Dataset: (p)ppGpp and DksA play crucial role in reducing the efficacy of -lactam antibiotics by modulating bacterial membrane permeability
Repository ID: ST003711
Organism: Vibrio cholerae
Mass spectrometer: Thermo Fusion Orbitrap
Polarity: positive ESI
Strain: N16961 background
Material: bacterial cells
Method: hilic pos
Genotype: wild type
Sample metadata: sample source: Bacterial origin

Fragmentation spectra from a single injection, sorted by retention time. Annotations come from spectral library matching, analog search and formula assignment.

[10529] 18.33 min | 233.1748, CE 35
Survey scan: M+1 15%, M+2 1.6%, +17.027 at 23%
• mz[57.034] = 100.00 (C3H5O+)
• mz[59.049] = 25.71 (C3H7O+)
• mz[75.046] = 5.42
• mz[83.880] = 6.94
• mz[115.075] = 6.45 (C6H11O2+)
Interpretation: C12H25O4+; most likely C12H24O4 as [M+H]+. No structure assigned. Estimated probability 0.92.

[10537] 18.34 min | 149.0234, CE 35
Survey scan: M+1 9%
• mz[65.039] = 74.56 (C5H5+)
• mz[121.029] = 26.61 (C7H5O2+)
• mz[128.007] = 16.59
• mz[149.024] = 100.00 (C8H5O3+ precursor)
Interpretation: Ion formula C8H5O3+; adduct and structure open. May be an in-source fragment. Estimated probability 0.99.

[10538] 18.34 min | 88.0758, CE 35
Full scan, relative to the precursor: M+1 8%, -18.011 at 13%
• mz[58.027] = 6.85
• mz[70.065] = 32.06 (C4H8N+)
• mz[71.051] = 9.25
• mz[71.054] = 7.22
• mz[88.076] = 100.00 (C4H10NO+ precursor)
Interpretation: Ion formula C4H10NO+; adduct and structure open. Estimated probability 1.00.
Chance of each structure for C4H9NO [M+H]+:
  1-amino-2-methylcyclopropan-1-ol, CC1CC1(N)O (28%)
  1-amino-2-methylprop-1-en-1-ol, CC(C)=C(N)O (7%)
  2-methylazetidin-2-ol, CC1(O)CCN1 (7%)
  other (58%)

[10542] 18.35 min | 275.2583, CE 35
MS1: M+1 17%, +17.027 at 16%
• mz[57.070] = 34.11 (C4H9+)
• mz[59.049] = 100.00 (C3H7O+)
• mz[69.070] = 4.56 (C5H9+)
• mz[71.086] = 56.88 (C5H11+)
• mz[85.102] = 54.20 (C6H13+)
• mz[117.092] = 6.34 (C6H13O2+)
Interpretation: C16H35O3+; most likely C16H34O3 as [M+H]+. No structure assigned. Estimated probability 0.99.
Chance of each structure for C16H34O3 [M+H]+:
  1-(1-decoxypropan-2-yloxy)propan-2-ol, CCCCCCCCCCOCC(C)OCC(C)O (11%)
  CC(C)CCCC(C)CCOCC(C)OCC(C)O (in silico) (8%)
  other (81%)

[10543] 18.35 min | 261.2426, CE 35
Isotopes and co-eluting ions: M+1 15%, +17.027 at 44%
• mz[57.070] = 35.50 (C4H9+)
• mz[59.049] = 100.00 (C3H7O+)
• mz[71.086] = 25.78 (C5H11+)
• mz[85.102] = 23.46 (C6H13+)
• mz[103.076] = 28.08 (C5H11O2+)
• mz[112.896] = 15.12
• mz[121.086] = 4.28 (C5H13O3+)
Interpretation: C15H33O3+; most likely C15H32O3 as [M+H]+. No structure assigned. Class: Organooxygen compounds. Estimated probability 0.97.
Chance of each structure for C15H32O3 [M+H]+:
  1-[2-(2-methoxyethoxy)ethoxy]decane, CCCCCCCCCCOCCOCCOC (45%)
  other (55%)

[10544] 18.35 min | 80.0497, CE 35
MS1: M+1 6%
• mz[53.039] = 7.43 (C4H5+)
• mz[63.998] = 2.69
• mz[66.885] = 0.53
• mz[80.050] = 100.00 (C5H6N+ precursor)
Interpretation: Ion formula C5H6N+; adduct and structure open. Estimated probability 0.95.

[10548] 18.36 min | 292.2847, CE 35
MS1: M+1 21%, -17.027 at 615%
• mz[57.070] = 50.83 (C4H9+)
• mz[59.049] = 100.00 (C3H7O+)
• mz[69.070] = 4.70 (C5H9+)
• mz[71.086] = 49.85 (C5H11+)
• mz[85.102] = 47.71 (C6H13+)
• mz[117.091] = 15.76 (C6H13O2+)
• mz[135.102] = 8.24 (C6H15O3+)
Interpretation: C16H38NO3+; most likely C16H34O3 as [M+NH4]+. No structure assigned. Estimated probability 0.95.

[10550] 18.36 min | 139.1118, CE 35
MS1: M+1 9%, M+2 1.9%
• mz[59.049] = 6.81 (C3H7O+)
• mz[69.034] = 100.00 (C4H5O+)
• mz[69.070] = 5.23 (C5H9+)
• mz[79.055] = 7.92 (C6H7+)
• mz[83.049] = 5.37 (C5H7O+)
• mz[93.070] = 5.59 (C7H9+)
• mz[94.930] = 10.50
• mz[97.065] = 4.94 (C6H9O+)
• mz[103.853] = 4.96
• mz[139.112] = 85.40 (C9H15O+ precursor)
Interpretation: Ion formula C9H15O+; adduct and structure open. Estimated probability 0.99.

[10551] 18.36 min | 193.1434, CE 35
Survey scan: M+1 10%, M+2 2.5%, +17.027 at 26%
• mz[56.978] = 4.13
• mz[57.034] = 3.40
• mz[59.049] = 100.00 (C3H7O+)
• mz[81.998] = 3.43
• mz[84.060] = 3.69
• mz[124.151] = 3.98
• mz[126.846] = 4.12
• mz[159.821] = 3.60
Interpretation: Ion formula C9H21O4+; adduct and structure open. Estimated probability 0.93.
Chance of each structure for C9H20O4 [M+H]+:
  3-[3-(3-hydroxypropoxy)propoxy]propan-1-ol, OCCCOCCCOCCCO (14%)
  CC(CO)OCCCOCCCO (in silico) (5%)
  CCOCCC(OCC)OCCO (in silico) (4%)
  2-[2-(1-hydroxypropan-2-yloxy)propoxy]propan-1-ol, CC(CO)OCC(C)OC(C)CO (3%)
  other (74%)

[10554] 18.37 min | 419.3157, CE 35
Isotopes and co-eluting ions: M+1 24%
• mz[57.070] = 25.22 (C4H9+)
• mz[71.086] = 54.59 (C5H11+)
• mz[82.073] = 4.82
• mz[85.102] = 25.17 (C6H13+)
• mz[112.896] = 10.19
• mz[149.024] = 100.00 (C8H5O3+)
• mz[156.188] = 4.48
• mz[167.035] = 5.25 (C8H7O4+)
• mz[279.256] = 4.46
Interpretation: Formula only (level 4): C26H42O4, [M+H]+.

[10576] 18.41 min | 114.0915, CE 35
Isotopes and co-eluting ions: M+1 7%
• mz[67.055] = 2.45 (C5H7+)
• mz[68.050] = 1.05 (C4H6N+)
• mz[69.070] = 11.32 (C5H9+)
• mz[72.081] = 1.73 (C4H10N+)
• mz[79.055] = 14.26 (C6H7+)
• mz[86.097] = 1.52 (C5H12N+)
• mz[95.050] = 1.75
• mz[96.081] = 7.32 (C6H10N+)
• mz[97.065] = 2.20 (C6H9O+)
• mz[114.092] = 100.00 (C6H12NO+ precursor)
Interpretation: Ion formula C6H12NO+; adduct and structure open. Estimated probability 1.00.

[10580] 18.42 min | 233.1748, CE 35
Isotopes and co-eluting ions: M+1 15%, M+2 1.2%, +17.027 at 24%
• mz[57.034] = 100.00 (C3H5O+)
• mz[59.049] = 33.54 (C3H7O+)
• mz[79.869] = 8.07
• mz[108.966] = 7.17
• mz[150.063] = 6.56
Interpretation: Ion formula C12H25O4+; adduct and structure open. Estimated probability 0.97.
Chance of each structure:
  CC=COC(C)COCC(C)OCC(C)O as [M+H]+ (in silico) (7%)
  CC=COCC(C)OCC(C)OCC(C)O as [M+H]+ (5%)
  Tetrapropylene glycol, CC(O)COC(C)COC(C)COC(C)CO as [M+H-H2O]+ (5%)
  3-[3-(3-prop-2-enoxypropoxy)propoxy]propan-1-ol, C=CCOCCCOCCCOCCCO as [M+H]+ (4%)
  other (79%)

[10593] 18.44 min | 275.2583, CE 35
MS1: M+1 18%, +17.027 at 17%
• mz[57.070] = 28.54 (C4H9+)
• mz[59.049] = 100.00 (C3H7O+)
• mz[69.070] = 4.67 (C5H9+)
• mz[71.086] = 60.50 (C5H11+)
• mz[83.086] = 3.03
• mz[85.102] = 50.88 (C6H13+)
• mz[117.091] = 5.73 (C6H13O2+)
Interpretation: C16H35O3+; most likely C16H34O3 as [M+H]+. No structure assigned. Estimated probability 0.99.
Chance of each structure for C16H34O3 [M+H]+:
  1-(1-decoxypropan-2-yloxy)propan-2-ol, CCCCCCCCCCOCC(C)OCC(C)O (11%)
  CC(C)CCCC(C)CCOCC(C)OCC(C)O (in silico) (8%)
  other (81%)

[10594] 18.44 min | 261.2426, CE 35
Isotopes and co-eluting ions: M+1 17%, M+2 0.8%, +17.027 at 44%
• mz[57.070] = 43.43 (C4H9+)
• mz[59.049] = 100.00 (C3H7O+)
• mz[71.086] = 35.57 (C5H11+)
• mz[85.102] = 20.50 (C6H13+)
• mz[103.076] = 33.81 (C5H11O2+)
• mz[112.896] = 16.70
Interpretation: C15H33O3+; most likely C15H32O3 as [M+H]+. No structure assigned. Class: Organooxygen compounds. Estimated probability 0.97.
Chance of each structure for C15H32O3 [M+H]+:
  1-[2-(2-methoxyethoxy)ethoxy]decane, CCCCCCCCCCOCCOCCOC (45%)
  other (55%)

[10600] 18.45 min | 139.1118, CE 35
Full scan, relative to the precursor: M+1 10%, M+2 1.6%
• mz[55.055] = 9.47 (C4H7+)
• mz[69.034] = 100.00 (C4H5O+)
• mz[79.055] = 6.74 (C6H7+)
• mz[83.049] = 7.80 (C5H7O+)
• mz[93.070] = 5.63 (C7H9+)
• mz[94.930] = 8.06
• mz[97.065] = 8.38 (C6H9O+)
• mz[121.040] = 9.34
• mz[121.102] = 6.34 (C9H13+)
• mz[139.112] = 80.62 (C9H15O+ precursor)
Interpretation: [M+H]+ of C9H14O. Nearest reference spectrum Isophorone, CC1=CC(=O)CC(C)(C)C1; the fit is partial, so an isomer is as likely. Compound class: Organooxygen compounds.

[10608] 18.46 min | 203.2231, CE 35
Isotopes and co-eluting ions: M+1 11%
• mz[58.065] = 11.87 (C3H8N+)
• mz[72.081] = 5.31 (C4H10N+)
• mz[84.081] = 38.01 (C5H10N+)
• mz[103.849] = 4.06
• mz[112.113] = 100.00
• mz[129.139] = 53.66 (C7H17N2+ (piece *CCCCNCCCN))
• mz[149.995] = 6.73
• mz[186.095] = 3.95
• mz[203.224] = 7.21 (C10H27N4+ precursor)
Interpretation: Neutral formula C10H26N4 ([M+H]+); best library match Spermine, SMILES NCCCNCCCCNCCCN. Class: Organic nitrogen compounds > Organonitrogen compounds.

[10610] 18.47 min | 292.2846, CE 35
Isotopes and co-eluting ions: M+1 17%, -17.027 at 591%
• mz[57.070] = 29.08 (C4H9+)
• mz[59.049] = 100.00 (C3H7O+)
• mz[69.070] = 4.71 (C5H9+)
• mz[71.086] = 77.69 (C5H11+)
• mz[85.102] = 65.92 (C6H13+)
• mz[99.117] = 3.22
• mz[117.091] = 21.45 (C6H13O2+)
• mz[135.102] = 14.00 (C6H15O3+)
Interpretation: C16H38NO3+; most likely C16H34O3 as [M+NH4]+. No structure assigned. Estimated probability 0.95.

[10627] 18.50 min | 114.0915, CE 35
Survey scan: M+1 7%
• mz[67.055] = 2.56 (C5H7+)
• mz[68.050] = 1.49 (C4H6N+)
• mz[69.070] = 13.01 (C5H9+)
• mz[72.081] = 1.42 (C4H10N+)
• mz[79.055] = 15.83 (C6H7+)
• mz[86.097] = 1.15 (C5H12N+)
• mz[95.049] = 1.60
• mz[96.081] = 7.97 (C6H10N+)
• mz[97.065] = 2.36 (C6H9O+)
• mz[114.092] = 100.00 (C6H12NO+ precursor)
Interpretation: Ion formula C6H12NO+; adduct and structure open. Estimated probability 1.00.

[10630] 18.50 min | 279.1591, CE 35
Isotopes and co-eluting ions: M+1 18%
• mz[57.070] = 17.38 (C4H9+)
• mz[59.049] = 21.68 (C3H7O+)
• mz[71.086] = 7.50 (C5H11+)
• mz[85.101] = 4.91 (C6H13+)
• mz[103.076] = 13.49 (C5H11O2+)
• mz[121.029] = 4.92 (C7H5O2+)
• mz[149.024] = 100.00 (C8H5O3+)
• mz[201.047] = 5.54
• mz[219.057] = 9.63
Interpretation: Level 4: C16H22O4 | [M+H]+.

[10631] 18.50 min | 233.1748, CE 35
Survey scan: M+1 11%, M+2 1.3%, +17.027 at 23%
• mz[53.009] = 6.82
• mz[57.034] = 100.00 (C3H5O+)
• mz[59.049] = 33.57 (C3H7O+)
• mz[77.986] = 6.30
• mz[81.070] = 9.18 (C6H9+)
• mz[86.917] = 6.81
• mz[135.109] = 7.09
• mz[168.796] = 6.80
Interpretation: Ion formula C12H25O4+; adduct and structure open. Estimated probability 0.98.
Chance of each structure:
  C=CCOCC(C)OCC(C)OCC(C)O as [M+H]+ (5%)
  Tetrapropylene glycol, CC(O)COC(C)COC(C)COC(C)CO as [M+H-H2O]+ (5%)
  other (90%)

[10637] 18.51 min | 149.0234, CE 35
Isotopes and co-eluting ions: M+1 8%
• mz[65.039] = 100.00 (C5H5+)
• mz[73.064] = 26.54
• mz[121.029] = 65.14 (C7H5O2+)
• mz[149.024] = 84.42 (C8H5O3+ precursor)
Interpretation: Ion formula C8H5O3+; adduct and structure open. May be an in-source fragment. Estimated probability 0.99.

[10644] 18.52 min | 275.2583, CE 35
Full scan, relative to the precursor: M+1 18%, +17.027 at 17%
• mz[57.070] = 36.21 (C4H9+)
• mz[59.049] = 100.00 (C3H7O+)
• mz[69.070] = 5.30 (C5H9+)
• mz[71.086] = 61.13 (C5H11+)
• mz[85.102] = 48.19 (C6H13+)
• mz[117.091] = 6.12 (C6H13O2+)
Interpretation: C16H35O3+; most likely C16H34O3 as [M+H]+. No structure assigned. Estimated probability 0.99.
Chance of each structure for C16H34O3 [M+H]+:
  1-(1-decoxypropan-2-yloxy)propan-2-ol, CCCCCCCCCCOCC(C)OCC(C)O (11%)
  CC(C)CCCC(C)CCOCC(C)OCC(C)O (in silico) (8%)
  other (81%)

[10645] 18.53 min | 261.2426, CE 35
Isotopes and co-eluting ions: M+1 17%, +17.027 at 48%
• mz[57.070] = 38.60 (C4H9+)
• mz[59.049] = 100.00 (C3H7O+)
• mz[71.086] = 27.88 (C5H11+)
• mz[85.102] = 18.15 (C6H13+)
• mz[103.076] = 31.81 (C5H11O2+)
• mz[112.896] = 14.76
Interpretation: C15H33O3+; most likely C15H32O3 as [M+H]+. No structure assigned. Class: Organooxygen compounds. Estimated probability 0.97.
Chance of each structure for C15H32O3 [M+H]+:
  1-[2-(2-methoxyethoxy)ethoxy]decane, CCCCCCCCCCOCCOCCOC (45%)
  other (55%)

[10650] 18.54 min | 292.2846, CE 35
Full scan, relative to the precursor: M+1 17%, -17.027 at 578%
• mz[57.070] = 45.21 (C4H9+)
• mz[59.049] = 100.00 (C3H7O+)
• mz[69.070] = 3.59
• mz[71.086] = 46.34 (C5H11+)
• mz[85.102] = 47.78 (C6H13+)
• mz[117.091] = 16.87 (C6H13O2+)
• mz[135.102] = 8.67 (C6H15O3+)
Interpretation: C16H38NO3+; most likely C16H34O3 as [M+NH4]+. No structure assigned. Estimated probability 0.95.

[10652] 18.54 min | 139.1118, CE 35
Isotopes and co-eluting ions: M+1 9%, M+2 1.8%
• mz[55.055] = 9.79 (C4H7+)
• mz[69.034] = 100.00 (C4H5O+)
• mz[93.045] = 7.31
• mz[93.070] = 5.40 (C7H9+)
• mz[94.930] = 9.76
• mz[97.065] = 13.54 (C6H9O+)
• mz[121.040] = 6.49
• mz[121.102] = 5.40 (C9H13+)
• mz[130.982] = 5.21
• mz[139.112] = 86.52 (C9H15O+ precursor)
Interpretation: Level 3: C9H14O | [M+H]+ | Isophorone or isomer | CC1=CC(=O)CC(C)(C)C1. Class: Organic oxygen compounds > Organooxygen compounds.

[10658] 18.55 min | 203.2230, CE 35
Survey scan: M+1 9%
• mz[58.065] = 11.79 (C3H8N+)
• mz[67.880] = 4.40
• mz[69.988] = 4.88
• mz[72.081] = 9.22 (C4H10N+)
• mz[73.948] = 4.86
• mz[84.081] = 52.20 (C5H10N+)
• mz[112.113] = 100.00
• mz[129.139] = 59.28 (C7H17N2+ (piece *CCCCNCCCN))
• mz[180.098] = 4.30
• mz[203.224] = 7.86 (C10H27N4+ precursor)
Interpretation: Level 2: Spermine | C10H26N4 | [M+H]+ | C(CN)CNCCCCNCCCN. Compound class: Organonitrogen compounds.

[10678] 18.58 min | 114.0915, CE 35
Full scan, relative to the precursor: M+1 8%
• mz[55.054] = 1.11 (C4H7+)
• mz[67.055] = 1.76 (C5H7+)
• mz[68.050] = 1.80 (C4H6N+)
• mz[69.070] = 11.47 (C5H9+)
• mz[72.081] = 1.58 (C4H10N+)
• mz[79.055] = 13.83 (C6H7+)
• mz[95.050] = 1.90
• mz[96.081] = 8.48 (C6H10N+)
• mz[97.065] = 2.47 (C6H9O+)
• mz[114.092] = 100.00 (C6H12NO+ precursor)
Interpretation: Ion formula C6H12NO+; adduct and structure open. Estimated probability 1.00.

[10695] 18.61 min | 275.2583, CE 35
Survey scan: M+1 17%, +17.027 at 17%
• mz[57.070] = 29.71 (C4H9+)
• mz[59.049] = 100.00 (C3H7O+)
• mz[69.070] = 3.86
• mz[71.086] = 66.02 (C5H11+)
• mz[85.102] = 48.00 (C6H13+)
• mz[117.091] = 7.25 (C6H13O2+)
Interpretation: C16H35O3+; most likely C16H34O3 as [M+H]+. No structure assigned. Estimated probability 0.99.
Chance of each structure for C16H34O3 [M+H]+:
  1-(1-decoxypropan-2-yloxy)propan-2-ol, CCCCCCCCCCOCC(C)OCC(C)O (11%)
  CC(C)CCCC(C)CCOCC(C)OCC(C)O (in silico) (8%)
  other (81%)

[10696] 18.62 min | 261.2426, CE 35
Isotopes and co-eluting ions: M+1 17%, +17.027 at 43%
• mz[57.070] = 39.01 (C4H9+)
• mz[59.049] = 100.00 (C3H7O+)
• mz[71.086] = 28.96 (C5H11+)
• mz[85.102] = 15.09 (C6H13+)
• mz[103.076] = 36.04 (C5H11O2+)
• mz[112.896] = 17.79
• mz[160.902] = 3.21
Interpretation: C15H33O3+; most likely C15H32O3 as [M+H]+. No structure assigned. Class: Organooxygen compounds. Estimated probability 0.97.
Chance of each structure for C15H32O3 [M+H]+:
  1-[2-(2-methoxyethoxy)ethoxy]decane, CCCCCCCCCCOCCOCCOC (45%)
  other (55%)

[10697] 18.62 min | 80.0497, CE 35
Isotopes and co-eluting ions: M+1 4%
• mz[51.023] = 0.86 (C4H3+)
• mz[53.039] = 7.34 (C4H5+)
• mz[63.998] = 2.07
• mz[68.944] = 0.57
• mz[80.050] = 100.00 (C5H6N+ precursor)
Interpretation: Ion formula C5H6N+; adduct and structure open. May be an in-source fragment. Estimated probability 1.00.

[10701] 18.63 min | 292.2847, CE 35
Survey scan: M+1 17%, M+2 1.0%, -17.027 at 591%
• mz[57.034] = 3.72
• mz[57.070] = 41.09 (C4H9+)
• mz[59.049] = 100.00 (C3H7O+)
• mz[69.070] = 4.29 (C5H9+)
• mz[71.086] = 47.53 (C5H11+)
• mz[85.102] = 43.63 (C6H13+)
• mz[117.091] = 15.04 (C6H13O2+)
• mz[135.102] = 9.29 (C6H15O3+)
Interpretation: C16H38NO3+; most likely C16H34O3 as [M+NH4]+. No structure assigned. Estimated probability 0.95.

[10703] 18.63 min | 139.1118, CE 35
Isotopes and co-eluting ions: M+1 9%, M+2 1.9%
• mz[55.054] = 5.52 (C4H7+)
• mz[69.034] = 100.00 (C4H5O+)
• mz[69.070] = 7.45
• mz[82.098] = 6.15
• mz[83.049] = 8.82 (C5H7O+)
• mz[91.054] = 5.84 (C7H7+)
• mz[94.930] = 11.15
• mz[97.065] = 12.12 (C6H9O+)
• mz[121.040] = 8.26
• mz[139.112] = 86.04 (C9H15O+ precursor)
Interpretation: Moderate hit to Isophorone, CC1=CC(=O)CC(C)(C)C1; C9H14O as [M+H]+. The formula is firmer than the structure. Class: Organic oxygen compounds / Organooxygen compounds.

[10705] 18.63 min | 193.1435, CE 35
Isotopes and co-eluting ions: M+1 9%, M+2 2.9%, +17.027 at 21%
• mz[57.034] = 5.05 (C3H5O+)
• mz[59.050] = 100.00 (C3H7O+)
• mz[173.138] = 3.82
Interpretation: Ion formula C9H21O4+; adduct and structure open. Estimated probability 0.98.
Chance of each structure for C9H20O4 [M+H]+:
  2-[2-(2-hydroxypropoxy)propoxy]propan-1-ol, CC(O)COC(C)COC(C)CO (30%)
  3-[3-(3-hydroxypropoxy)propoxy]propan-1-ol, OCCCOCCCOCCCO (10%)
  CC(CO)OCCCOCCCO (in silico) (3%)
  other (57%)

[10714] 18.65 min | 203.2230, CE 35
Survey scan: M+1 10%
• mz[58.065] = 9.58 (C3H8N+)
• mz[72.081] = 9.50 (C4H10N+)
• mz[84.081] = 50.98 (C5H10N+)
• mz[112.113] = 100.00
• mz[129.139] = 55.71 (C7H17N2+ (piece *CCCCNCCCN))
• mz[203.224] = 11.35 (C10H27N4+ precursor)
Interpretation: Level 2: Spermine | C10H26N4 | [M+H]+ | NCCCNCCCCNCCCN. Belongs to Organic nitrogen compounds > Organonitrogen compounds.

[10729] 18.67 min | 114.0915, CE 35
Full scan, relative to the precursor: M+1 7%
• mz[67.055] = 1.76 (C5H7+)
• mz[68.050] = 1.55 (C4H6N+)
• mz[69.070] = 12.68 (C5H9+)
• mz[72.081] = 1.43 (C4H10N+)
• mz[79.055] = 13.72 (C6H7+)
• mz[86.097] = 1.13 (C5H12N+)
• mz[95.050] = 2.20
• mz[96.081] = 7.12 (C6H10N+)
• mz[97.065] = 2.49 (C6H9O+)
• mz[114.092] = 100.00 (C6H12NO+ precursor)
Interpretation: Ion formula C6H12NO+; adduct and structure open. Estimated probability 1.00.

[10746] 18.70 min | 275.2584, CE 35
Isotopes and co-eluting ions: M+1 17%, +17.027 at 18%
• mz[57.070] = 29.13 (C4H9+)
• mz[59.049] = 100.00 (C3H7O+)
• mz[69.070] = 4.36 (C5H9+)
• mz[71.086] = 64.75 (C5H11+)
• mz[85.102] = 50.78 (C6H13+)
• mz[117.092] = 7.31 (C6H13O2+)
Interpretation: C16H35O3+; most likely C16H34O3 as [M+H]+. No structure assigned. Estimated probability 0.99.
Chance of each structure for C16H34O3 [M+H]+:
  1-(1-decoxypropan-2-yloxy)propan-2-ol, CCCCCCCCCCOCC(C)OCC(C)O (11%)
  CC(C)CCCC(C)CCOCC(C)OCC(C)O (in silico) (8%)
  other (81%)

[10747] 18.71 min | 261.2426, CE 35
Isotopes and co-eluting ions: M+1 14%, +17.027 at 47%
• mz[57.070] = 33.64 (C4H9+)
• mz[59.049] = 100.00 (C3H7O+)
• mz[71.086] = 25.12 (C5H11+)
• mz[85.102] = 18.01 (C6H13+)
• mz[103.076] = 29.15 (C5H11O2+)
• mz[112.896] = 15.08
• mz[121.086] = 3.18
Interpretation: C15H33O3+; most likely C15H32O3 as [M+H]+. No structure assigned. Class: Organooxygen compounds. Estimated probability 0.97.
Chance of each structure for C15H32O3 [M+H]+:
  1-[2-(2-methoxyethoxy)ethoxy]decane, CCCCCCCCCCOCCOCCOC (45%)
  other (55%)

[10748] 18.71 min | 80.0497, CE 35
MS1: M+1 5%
• mz[53.039] = 7.41 (C4H5+)
• mz[63.998] = 1.91
• mz[80.050] = 100.00 (C5H6N+ precursor)
Interpretation: Ion formula C5H6N+; adduct and structure open. May be an in-source fragment. Estimated probability 1.00.
